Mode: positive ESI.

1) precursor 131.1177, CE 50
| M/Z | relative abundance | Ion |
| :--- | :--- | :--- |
| 41.039 | 11.9 | C3H5+ (C3H10N2O lost) |
| 46.029 | 19.9 | CH4NO+ (C5H11N lost) |
| 58.029 | 24.4 | C2H4NO+ (C4H11N lost) |
| 60.056 | 39.3 |  |
| 69.070 | 42.1 | C5H9+ (CH6N2O lost) |
| 71.068 | 10.5 |  |
| 72.052 | 30.1 |  |
| 72.081 | 96.3 | C4H10N+ (C2H5NO lost) |
| 85.048 | 11.5 |  |
| 85.084 | 24.3 |  |
| 86.096 | 100.0 | C5H12N+ (CH3NO lost) |
| 87.985 | 9.9 |  |
| 103.054 | 28.6 |  |
| 114.091 | 33.9 | C6H12NO+ (NH3 lost) |
| 114.102 | 22.1 |  |
| 131.118 | 15.3 | C6H15N2O+ (precursor) |
Annotation?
Ion C6H15N2O+, likely [M+H]+ of C6H14N2O; structure open. Likely class: Carboxylic acids and derivatives. Confidence 0.94. It comes off at 780 s.
Ranked candidates for C6H14N2O [M+H]+: N-acetylputrescine, CC(=O)NCCCCN, p=0.12; N-(5-aminopentyl)formamide, NCCCCCNC=O, p=0.04; other, p=0.84

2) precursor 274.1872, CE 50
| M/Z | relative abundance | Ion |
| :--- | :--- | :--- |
| 60.056 | 15.8 |  |
| 70.065 | 100.0 | C4H8N+ |
| 72.081 | 14.6 | C4H10N+ |
| 98.060 | 5.2 | C5H8NO+ |
| 112.087 | 8.6 | C5H10N3+ |
| 116.070 | 5.6 | C5H10NO2+ |
| 175.119 | 21.2 | C6H15N4O2+ (C5H9NO lost) |
| 215.140 | 4.9 |  |
| 257.161 | 11.1 | C11H21N4O3+ (NH3 lost) |
| 274.187 | 21.2 | C11H24N5O3+ (precursor) |
What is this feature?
Ion C11H24N5O3+, likely [M+H]+ of C11H23N5O3; structure open. Likely class: Carboxylic acids and derivatives. Confidence 0.99. It comes off at 780 s.
Ranked candidates for C11H23N5O3 [M+H]+: Arg-Val, CC(C)C(NC(=O)C(N)CCCNC(=N)N)C(=O)O, p=0.10; other, p=0.90

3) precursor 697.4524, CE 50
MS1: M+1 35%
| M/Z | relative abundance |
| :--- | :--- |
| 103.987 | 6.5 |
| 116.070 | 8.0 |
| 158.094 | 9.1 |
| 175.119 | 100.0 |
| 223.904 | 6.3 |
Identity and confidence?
Not annotated. It comes off at 780 s.

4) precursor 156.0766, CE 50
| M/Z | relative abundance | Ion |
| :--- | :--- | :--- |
| 60.057 | 2.5 |  |
| 70.065 | 3.9 |  |
| 82.053 | 3.3 |  |
| 83.060 | 11.2 | C4H7N2+ (*Cc1cnc[nH]1) |
| 93.045 | 10.8 | C5H5N2+ (CH5NO2 lost) |
| 95.061 | 6.4 | C5H7N2+ (CH3NO2 lost) |
| 110.071 | 100.0 | C5H8N3+ histidine immonium |
| 156.078 | 5.9 | C6H10N3O2+ (precursor) |
Annotation?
[M+H]+ of histidine (C6H9N3O2); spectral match. NC(Cc1cnc[nH]1)C(=O)O. Class: Organic acids and derivatives > Carboxylic acids and derivatives. It comes off at 780 s.

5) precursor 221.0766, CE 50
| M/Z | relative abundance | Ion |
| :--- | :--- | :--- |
| 60.044 | 100.0 | C2H6NO+ |
| 74.024 | 68.9 | C2H4NO2+ |
| 88.039 | 27.1 | C3H6NO2+ |
| 98.963 | 30.3 |  |
| 106.050 | 50.6 | C3H8NO3+ |
| 188.164 | 29.5 |  |
Which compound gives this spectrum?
Ion C7H13N2O6+, likely [M+H]+ of C7H12N2O6; structure open. Likely class: Carboxylic acids and derivatives. Confidence 0.95. It comes off at 781 s.
Ranked candidates for C7H12N2O6 [M+H]+: beta-Aspartylserine, NC(CC(=O)NC(CO)C(=O)O)C(=O)O, p=0.07; Asp-Ser, NC(CC(=O)O)C(=O)NC(CO)C(=O)O, p=0.05; H-ser-asp-oh, NC(CO)C(=O)NC(CC(=O)O)C(=O)O, p=0.03; other, p=0.85

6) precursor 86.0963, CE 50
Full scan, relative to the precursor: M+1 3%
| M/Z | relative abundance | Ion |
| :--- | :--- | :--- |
| 41.038 | 22.1 | C3H5+ (C2H7N lost) |
| 42.034 | 3.8 | C2H4N+ (C3H8 lost) |
| 43.054 | 21.6 | C3H7+ (C2H5N lost) |
| 44.049 | 73.4 | C2H6N+ (C3H6 lost) |
| 56.049 | 1.1 |  |
| 57.057 | 4.2 |  |
| 58.065 | 2.2 |  |
| 68.049 | 1.0 |  |
| 69.033 | 3.8 |  |
| 69.070 | 24.7 | C5H9+ (NH3 lost) |
| 86.096 | 100.0 | C5H12N+ (precursor) |
What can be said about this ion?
Composition C5H12N+; not identified further. Confidence 1.00. It comes off at 781 s.

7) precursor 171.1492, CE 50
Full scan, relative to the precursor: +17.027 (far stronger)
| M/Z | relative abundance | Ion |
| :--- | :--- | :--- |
| 46.065 | 8.4 | C2H8N+ |
| 50.068 | 9.3 |  |
| 72.044 | 28.1 | C3H6NO+ (C6H13N lost) |
| 72.081 | 59.0 | C4H10N+ (C5H9NO lost) |
| 84.081 | 62.4 | C5H10N+ (C4H9NO lost) |
| 100.076 | 9.4 | C5H10NO+ (C4H9N lost) |
| 112.112 | 63.4 | C7H14N+ (C2H5NO lost) |
| 114.091 | 100.0 | C6H12NO+ (C3H7N lost) |
| 171.149 | 99.2 | C9H19N2O+ (precursor) |
What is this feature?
Ion C9H19N2O+, likely [M+H]+ of C9H18N2O; structure open. Confidence 0.97. It comes off at 781 s.

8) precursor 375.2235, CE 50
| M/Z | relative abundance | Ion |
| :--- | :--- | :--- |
| 70.065 | 3.5 |  |
| 84.081 | 100.0 | C5H10N+ |
| 98.043 | 3.3 |  |
| 129.102 | 24.7 | C6H13N2O+ |
| 240.135 | 4.4 |  |
Annotation?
Ion C16H31N4O6+, likely [M+H]+ of C16H30N4O6; structure open. Confidence 0.99. It comes off at 781 s.
Ranked candidates for C16H30N4O6 [M+H]+: Lys-Glu-Val, CC(C)C(NC(=O)C(CCC(=O)O)NC(=O)C(N)CCCCN)C(=O)O, p=0.49; Glu-Lys-Val, CC(C)C(NC(=O)C(CCCCN)NC(=O)C(N)CCC(=O)O)C(=O)O, p=0.04; other, p=0.47

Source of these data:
Organism or sample type: Escherichia coli
Mass spectrometer: Thermo Orbitrap Exploris 240
Material: culture supernatant
Strain: clinical isolate
Dose: 4x MIC
Time: 4 h
Project: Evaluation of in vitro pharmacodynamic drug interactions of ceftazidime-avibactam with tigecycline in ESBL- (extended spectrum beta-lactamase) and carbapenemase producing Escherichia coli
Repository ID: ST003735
